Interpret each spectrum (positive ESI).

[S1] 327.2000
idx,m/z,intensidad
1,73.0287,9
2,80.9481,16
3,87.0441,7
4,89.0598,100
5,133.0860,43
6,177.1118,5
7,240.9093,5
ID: Fragment formulas: 133.0860 C6H13O3+, 89.0598 C4H9O2+, 87.0441 C4H7O2+, 73.0287 C3H5O2+. Best structure, with high confidence: heptaethylene glycol, OCCOCCOCCOCCOCCOCCOCCO (C14H30O8, [M+H]+). Class: Organooxygen compounds. (p = 0.97). RT 7.4 min.
Possible structures for C14H30O8 [M+H]+ (probability): heptaethylene glycol, OCCOCCOCCOCCOCCOCCOCCO, p=97%; other, p=3%

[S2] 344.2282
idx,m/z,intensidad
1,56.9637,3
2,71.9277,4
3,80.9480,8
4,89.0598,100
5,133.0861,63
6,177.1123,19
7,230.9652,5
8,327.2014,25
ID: Best structure, with high confidence: heptaethylene glycol, OCCOCCOCCOCCOCCOCCOCCO (C14H30O8, [M+NH4]+). Class: Organooxygen compounds. (p = 0.95). RT 7.5 min.
Possible structures for C14H30O8 [M+NH4]+ (probability): heptaethylene glycol, OCCOCCOCCOCCOCCOCCOCCO, p=95%; other, p=5%

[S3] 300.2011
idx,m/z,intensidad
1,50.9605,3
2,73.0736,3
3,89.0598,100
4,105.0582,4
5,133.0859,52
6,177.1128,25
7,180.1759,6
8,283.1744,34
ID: Best structure, with high confidence: Hexaethylene glycol, OCCOCCOCCOCCOCCOCCO (C12H26O7, [M+NH4]+). Class: Organooxygen compounds. (p = 0.93). RT 7.5 min.
Possible structures for C12H26O7 [M+NH4]+ (probability): Hexaethylene glycol, OCCOCCOCCOCCOCCOCCO, p=93%; other, p=7%

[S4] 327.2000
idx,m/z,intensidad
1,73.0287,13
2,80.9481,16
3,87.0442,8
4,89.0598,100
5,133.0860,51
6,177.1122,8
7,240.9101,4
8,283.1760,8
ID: Fragments: 133.0860 C6H13O3+, 89.0598 C4H9O2+, 73.0287 C3H5O2+. Best structure, with high confidence: heptaethylene glycol, OCCOCCOCCOCCOCCOCCOCCO (C14H30O8, [M+H]+). Class: Organooxygen compounds. (p = 0.99). RT 7.6 min.
Possible structures for C14H30O8 [M+H]+ (probability): heptaethylene glycol, OCCOCCOCCOCCOCCOCCOCCO, p=99%; other, p=1%

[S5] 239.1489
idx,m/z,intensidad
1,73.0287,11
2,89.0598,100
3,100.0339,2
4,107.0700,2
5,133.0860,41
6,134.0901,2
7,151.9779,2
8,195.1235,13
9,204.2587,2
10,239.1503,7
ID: Fragment formulas: 195.1235 C8H19O5+, 133.0860 C6H13O3+, 89.0598 C4H9O2+, 73.0287 C3H5O2+. The ion is C10H23O6+. Class: Organooxygen compounds. Possibly formed in the source. (p = 1.00). RT 7.6 min.

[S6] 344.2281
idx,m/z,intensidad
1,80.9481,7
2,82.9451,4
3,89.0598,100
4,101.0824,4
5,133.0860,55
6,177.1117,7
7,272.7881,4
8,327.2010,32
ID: Best structure, with high confidence: heptaethylene glycol, OCCOCCOCCOCCOCCOCCOCCO (C14H30O8, [M+NH4]+). Class: Organooxygen compounds. (p = 0.95). RT 7.6 min.
Possible structures for C14H30O8 [M+NH4]+ (probability): heptaethylene glycol, OCCOCCOCCOCCOCCOCCOCCO, p=95%; other, p=5%

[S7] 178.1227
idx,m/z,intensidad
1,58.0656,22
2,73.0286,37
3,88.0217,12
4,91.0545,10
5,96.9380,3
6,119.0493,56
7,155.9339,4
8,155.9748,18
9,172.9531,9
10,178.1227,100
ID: Assigned ions: 119.0493 C8H7O+, 91.0545 C7H7+, 58.0656 C3H8N+. The ion is C11H16NO+. (p = 1.00). RT 7.6 min.
Possible structures for C11H16NO [M]+ (probability): trimethyl(phenacyl)azanium, C[N+](C)(C)CC(=O)c1ccccc1, p=23%; (2-formylphenyl)methyl-trimethylazanium, C[N+](C)(C)Cc1ccccc1C=O, p=14%; (3-formylphenyl)methyl-trimethylazanium, C[N+](C)(C)Cc1cccc(C=O)c1, p=10%; (4-formylphenyl)methyl-trimethylazanium, C[N+](C)(C)Cc1ccc(C=O)cc1, p=3%; other, p=50%

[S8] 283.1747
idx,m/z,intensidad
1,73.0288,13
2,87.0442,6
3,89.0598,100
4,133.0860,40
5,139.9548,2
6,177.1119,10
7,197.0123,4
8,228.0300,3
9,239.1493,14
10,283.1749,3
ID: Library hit: Hexaethylene glycol; C12H26O7; [M+H]+; OCCOCCOCCOCCOCCOCCO. Class: Organic oxygen compounds > Organooxygen compounds. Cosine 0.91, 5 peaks. RT 7.7 min.

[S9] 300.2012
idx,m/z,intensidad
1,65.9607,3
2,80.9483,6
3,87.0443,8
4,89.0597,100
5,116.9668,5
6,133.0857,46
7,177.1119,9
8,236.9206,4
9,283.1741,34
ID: Assigned ions: 133.0857 C6H13O3+, 89.0597 C4H9O2+. Best structure, with high confidence: Hexaethylene glycol, OCCOCCOCCOCCOCCOCCO (C12H26O7, [M+NH4]+). Class: Organooxygen compounds. (p = 0.93). RT 7.7 min.
Possible structures for C12H26O7 [M+NH4]+ (probability): Hexaethylene glycol, OCCOCCOCCOCCOCCOCCO, p=93%; other, p=7%

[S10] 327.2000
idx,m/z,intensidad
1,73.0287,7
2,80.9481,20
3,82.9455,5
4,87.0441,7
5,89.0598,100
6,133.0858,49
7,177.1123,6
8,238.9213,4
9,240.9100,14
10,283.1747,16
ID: Fragment formulas: 283.1747 C12H27O7+, 177.1123 C8H17O4+, 133.0858 C6H13O3+, 89.0598 C4H9O2+, 87.0441 C4H7O2+, 73.0287 C3H5O2+. Best structure, with high confidence: heptaethylene glycol, OCCOCCOCCOCCOCCOCCOCCO (C14H30O8, [M+H]+). Class: Organooxygen compounds. (p = 0.97). RT 7.8 min.
Possible structures for C14H30O8 [M+H]+ (probability): heptaethylene glycol, OCCOCCOCCOCCOCCOCCOCCO, p=97%; other, p=3%

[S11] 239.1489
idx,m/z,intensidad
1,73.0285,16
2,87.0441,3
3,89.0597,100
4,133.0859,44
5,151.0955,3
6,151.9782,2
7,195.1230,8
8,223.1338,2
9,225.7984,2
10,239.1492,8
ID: The ion is C10H23O6+. Class: Organooxygen compounds. Possibly formed in the source. (p = 1.00). RT 7.8 min.

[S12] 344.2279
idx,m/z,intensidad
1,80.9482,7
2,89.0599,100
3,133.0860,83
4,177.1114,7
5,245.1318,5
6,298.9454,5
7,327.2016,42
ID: Best structure, with high confidence: heptaethylene glycol, OCCOCCOCCOCCOCCOCCOCCO (C14H30O8, [M+NH4]+). Class: Organooxygen compounds. (p = 0.95). RT 7.8 min.
Possible structures for C14H30O8 [M+NH4]+ (probability): heptaethylene glycol, OCCOCCOCCOCCOCCOCCOCCO, p=95%; other, p=5%

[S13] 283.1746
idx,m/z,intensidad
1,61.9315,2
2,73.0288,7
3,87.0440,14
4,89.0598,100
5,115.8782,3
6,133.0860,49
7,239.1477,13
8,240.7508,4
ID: Peaks explained: 239.1477 C10H23O6+, 133.0860 C6H13O3+, 89.0598 C4H9O2+, 87.0440 C4H7O2+, 73.0288 C3H5O2+. The ion is C12H27O7+. Class: Organooxygen compounds. Possibly formed in the source. (p = 1.00). RT 7.8 min.

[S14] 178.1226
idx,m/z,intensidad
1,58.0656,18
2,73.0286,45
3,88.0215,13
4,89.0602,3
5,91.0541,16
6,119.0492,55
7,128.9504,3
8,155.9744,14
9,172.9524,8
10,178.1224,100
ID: The ion is C11H16NO+. (p = 1.00). RT 7.8 min.
Possible structures for C11H16NO [M]+ (probability): trimethyl(phenacyl)azanium, C[N+](C)(C)CC(=O)c1ccccc1, p=23%; (2-formylphenyl)methyl-trimethylazanium, C[N+](C)(C)Cc1ccccc1C=O, p=14%; (3-formylphenyl)methyl-trimethylazanium, C[N+](C)(C)Cc1cccc(C=O)c1, p=10%; (4-formylphenyl)methyl-trimethylazanium, C[N+](C)(C)Cc1ccc(C=O)cc1, p=3%; other, p=50%

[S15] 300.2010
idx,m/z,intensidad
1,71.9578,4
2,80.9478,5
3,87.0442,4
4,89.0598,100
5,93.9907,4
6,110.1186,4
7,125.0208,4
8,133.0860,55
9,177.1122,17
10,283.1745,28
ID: Peaks explained: 283.1745 C12H27O7+, 133.0860 C6H13O3+, 89.0598 C4H9O2+. Best structure, with high confidence: Hexaethylene glycol, OCCOCCOCCOCCOCCOCCO (C12H26O7, [M+NH4]+). Class: Organooxygen compounds. (p = 0.93). RT 7.9 min.
Possible structures for C12H26O7 [M+NH4]+ (probability): Hexaethylene glycol, OCCOCCOCCOCCOCCOCCO, p=93%; other, p=7%

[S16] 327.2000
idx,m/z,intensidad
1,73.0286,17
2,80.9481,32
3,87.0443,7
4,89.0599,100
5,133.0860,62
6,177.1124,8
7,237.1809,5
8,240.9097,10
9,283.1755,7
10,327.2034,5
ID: Best structure, with high confidence: heptaethylene glycol, OCCOCCOCCOCCOCCOCCOCCO (C14H30O8, [M+H]+). Class: Organooxygen compounds. (p = 0.97). RT 8.0 min.
Possible structures for C14H30O8 [M+H]+ (probability): heptaethylene glycol, OCCOCCOCCOCCOCCOCCOCCO, p=97%; other, p=3%

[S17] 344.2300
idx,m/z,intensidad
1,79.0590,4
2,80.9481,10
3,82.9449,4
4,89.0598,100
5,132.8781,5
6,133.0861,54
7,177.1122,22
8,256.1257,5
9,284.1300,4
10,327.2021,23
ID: Best structure, with high confidence: heptaethylene glycol, OCCOCCOCCOCCOCCOCCOCCO (C14H30O8, [M+NH4]+). Class: Organooxygen compounds. (p = 0.94). RT 8.0 min.
Possible structures for C14H30O8 [M+NH4]+ (probability): heptaethylene glycol, OCCOCCOCCOCCOCCOCCOCCO, p=94%; other, p=6%

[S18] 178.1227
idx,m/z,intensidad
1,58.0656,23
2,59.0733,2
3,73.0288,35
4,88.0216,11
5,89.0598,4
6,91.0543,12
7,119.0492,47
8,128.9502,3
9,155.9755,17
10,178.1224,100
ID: Peaks explained: 119.0492 C8H7O+, 58.0656 C3H8N+. The ion is C11H16NO+. (p = 1.00). RT 8.0 min.
Possible structures for C11H16NO [M]+ (probability): trimethyl(phenacyl)azanium, C[N+](C)(C)CC(=O)c1ccccc1, p=23%; (2-formylphenyl)methyl-trimethylazanium, C[N+](C)(C)Cc1ccccc1C=O, p=14%; (3-formylphenyl)methyl-trimethylazanium, C[N+](C)(C)Cc1cccc(C=O)c1, p=10%; (4-formylphenyl)methyl-trimethylazanium, C[N+](C)(C)Cc1ccc(C=O)cc1, p=3%; other, p=50%

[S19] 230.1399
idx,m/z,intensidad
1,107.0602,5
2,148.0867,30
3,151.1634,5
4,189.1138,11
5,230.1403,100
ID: The ion is C12H16N5+. (p = 0.95). RT 8.0 min.

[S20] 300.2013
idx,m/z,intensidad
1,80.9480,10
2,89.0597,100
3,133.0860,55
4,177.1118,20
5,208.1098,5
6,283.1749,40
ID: Best structure, with high confidence: Hexaethylene glycol, OCCOCCOCCOCCOCCOCCO (C12H26O7, [M+NH4]+). Class: Organooxygen compounds. (p = 0.94). RT 8.1 min.
Possible structures for C12H26O7 [M+NH4]+ (probability): Hexaethylene glycol, OCCOCCOCCOCCOCCOCCO, p=94%; other, p=6%

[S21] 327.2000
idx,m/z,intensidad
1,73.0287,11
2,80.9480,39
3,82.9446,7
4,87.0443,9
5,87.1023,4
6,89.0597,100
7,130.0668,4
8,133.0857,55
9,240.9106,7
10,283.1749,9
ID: Best structure, with high confidence: heptaethylene glycol, OCCOCCOCCOCCOCCOCCOCCO (C14H30O8, [M+H]+). Class: Organooxygen compounds. (p = 0.96). RT 8.1 min.
Possible structures for C14H30O8 [M+H]+ (probability): heptaethylene glycol, OCCOCCOCCOCCOCCOCCOCCO, p=96%; other, p=4%

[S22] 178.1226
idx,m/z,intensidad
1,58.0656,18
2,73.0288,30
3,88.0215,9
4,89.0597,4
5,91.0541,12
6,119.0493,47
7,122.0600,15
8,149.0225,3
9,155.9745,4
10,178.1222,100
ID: Peaks explained: 122.0600 C7H8NO+, 119.0493 C8H7O+, 91.0541 C7H7+, 58.0656 C3H8N+. The ion is C11H16NO+. (p = 1.00). RT 8.2 min.
Possible structures for C11H16NO [M]+ (probability): trimethyl(phenacyl)azanium, C[N+](C)(C)CC(=O)c1ccccc1, p=22%; (2-formylphenyl)methyl-trimethylazanium, C[N+](C)(C)Cc1ccccc1C=O, p=14%; (3-formylphenyl)methyl-trimethylazanium, C[N+](C)(C)Cc1cccc(C=O)c1, p=10%; (4-formylphenyl)methyl-trimethylazanium, C[N+](C)(C)Cc1ccc(C=O)cc1, p=3%; other, p=51%

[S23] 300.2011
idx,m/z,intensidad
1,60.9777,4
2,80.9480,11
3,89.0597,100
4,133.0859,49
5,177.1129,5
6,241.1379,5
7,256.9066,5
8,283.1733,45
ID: Best structure, with high confidence: Hexaethylene glycol, OCCOCCOCCOCCOCCOCCO (C12H26O7, [M+NH4]+). Class: Organooxygen compounds. (p = 0.93). RT 8.2 min.
Possible structures for C12H26O7 [M+NH4]+ (probability): Hexaethylene glycol, OCCOCCOCCOCCOCCOCCO, p=93%; other, p=7%

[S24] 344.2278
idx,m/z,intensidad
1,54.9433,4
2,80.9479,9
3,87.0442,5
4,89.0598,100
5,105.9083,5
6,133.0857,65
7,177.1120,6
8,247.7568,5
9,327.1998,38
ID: Fragments: 327.1998 C14H31O8+, 177.1120 C8H17O4+, 133.0857 C6H13O3+, 89.0598 C4H9O2+. Best structure, with high confidence: heptaethylene glycol, OCCOCCOCCOCCOCCOCCOCCO (C14H30O8, [M+NH4]+). Class: Organooxygen compounds. (p = 0.95). RT 8.3 min.
Possible structures for C14H30O8 [M+NH4]+ (probability): heptaethylene glycol, OCCOCCOCCOCCOCCOCCOCCO, p=95%; other, p=5%

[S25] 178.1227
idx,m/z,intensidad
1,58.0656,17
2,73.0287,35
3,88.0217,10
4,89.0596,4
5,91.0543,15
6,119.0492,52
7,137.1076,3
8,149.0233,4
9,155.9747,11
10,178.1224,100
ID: The ion is C11H16NO+. (p = 1.00). RT 8.3 min.
Possible structures for C11H16NO [M]+ (probability): trimethyl(phenacyl)azanium, C[N+](C)(C)CC(=O)c1ccccc1, p=23%; (2-formylphenyl)methyl-trimethylazanium, C[N+](C)(C)Cc1ccccc1C=O, p=14%; (3-formylphenyl)methyl-trimethylazanium, C[N+](C)(C)Cc1cccc(C=O)c1, p=10%; (4-formylphenyl)methyl-trimethylazanium, C[N+](C)(C)Cc1ccc(C=O)cc1, p=3%; other, p=50%

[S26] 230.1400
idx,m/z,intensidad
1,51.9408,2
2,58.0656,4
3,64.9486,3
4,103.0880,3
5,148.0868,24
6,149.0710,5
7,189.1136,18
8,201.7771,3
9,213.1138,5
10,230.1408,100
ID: The ion is C12H16N5+. Class: Diazines. (p = 1.00). RT 8.4 min.

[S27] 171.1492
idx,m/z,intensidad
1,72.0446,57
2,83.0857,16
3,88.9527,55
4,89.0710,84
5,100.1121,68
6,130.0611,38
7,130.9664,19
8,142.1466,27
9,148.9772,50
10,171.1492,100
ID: Likely formula C9H18N2O ([M+H]+, ion C9H19N2O+). (p = 0.90). RT 8.4 min.
Possible structures for C9H18N2O [M+H]+ (probability): 3-Cyclohexyl-1,1-dimethylurea, CN(C)C(=O)NC1CCCCC1, p=16%; 1-Cyclohexyl-3-ethylurea, CCNC(=O)NC1CCCCC1, p=4%; other, p=80%

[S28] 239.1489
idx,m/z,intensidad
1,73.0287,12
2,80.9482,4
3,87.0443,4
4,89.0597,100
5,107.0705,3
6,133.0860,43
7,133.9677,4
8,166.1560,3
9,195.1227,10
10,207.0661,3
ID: Fragment formulas: 133.0860 C6H13O3+, 89.0597 C4H9O2+. The ion is C10H23O6+. Class: Organooxygen compounds. Possibly formed in the source. (p = 1.00). RT 8.5 min.

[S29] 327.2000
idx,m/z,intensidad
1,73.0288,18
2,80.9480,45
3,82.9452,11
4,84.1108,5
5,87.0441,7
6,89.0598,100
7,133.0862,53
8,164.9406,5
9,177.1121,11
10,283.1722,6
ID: Best structure, with high confidence: heptaethylene glycol, OCCOCCOCCOCCOCCOCCOCCO (C14H30O8, [M+H]+). Class: Organooxygen compounds. (p = 0.96). RT 8.5 min.
Possible structures for C14H30O8 [M+H]+ (probability): heptaethylene glycol, OCCOCCOCCOCCOCCOCCOCCO, p=96%; other, p=4%

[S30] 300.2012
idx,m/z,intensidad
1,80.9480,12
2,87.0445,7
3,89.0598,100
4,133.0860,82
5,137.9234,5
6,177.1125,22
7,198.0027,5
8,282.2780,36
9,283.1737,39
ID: Best structure, with high confidence: Hexaethylene glycol, OCCOCCOCCOCCOCCOCCO (C12H26O7, [M+NH4]+). Class: Organooxygen compounds. (p = 0.92). RT 8.5 min.
Possible structures for C12H26O7 [M+NH4]+ (probability): Hexaethylene glycol, OCCOCCOCCOCCOCCOCCO, p=92%; other, p=8%

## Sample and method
Acquired on: Q Exactive
Sample: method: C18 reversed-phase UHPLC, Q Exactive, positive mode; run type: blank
Dataset: EMP 500 Metabolomics
Accession: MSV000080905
